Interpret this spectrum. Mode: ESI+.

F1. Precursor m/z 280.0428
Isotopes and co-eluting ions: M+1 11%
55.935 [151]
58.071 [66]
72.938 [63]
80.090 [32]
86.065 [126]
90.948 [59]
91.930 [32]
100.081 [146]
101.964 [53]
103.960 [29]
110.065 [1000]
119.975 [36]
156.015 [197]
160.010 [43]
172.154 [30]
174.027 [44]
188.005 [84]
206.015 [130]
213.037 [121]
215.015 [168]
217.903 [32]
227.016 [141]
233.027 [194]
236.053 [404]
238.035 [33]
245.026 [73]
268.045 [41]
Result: No annotation. Eluted at 51 s. Collision energy 57.

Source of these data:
MS platform: Thermo Q Exactive HF hybrid Orbitrap
Run type: blank
Study: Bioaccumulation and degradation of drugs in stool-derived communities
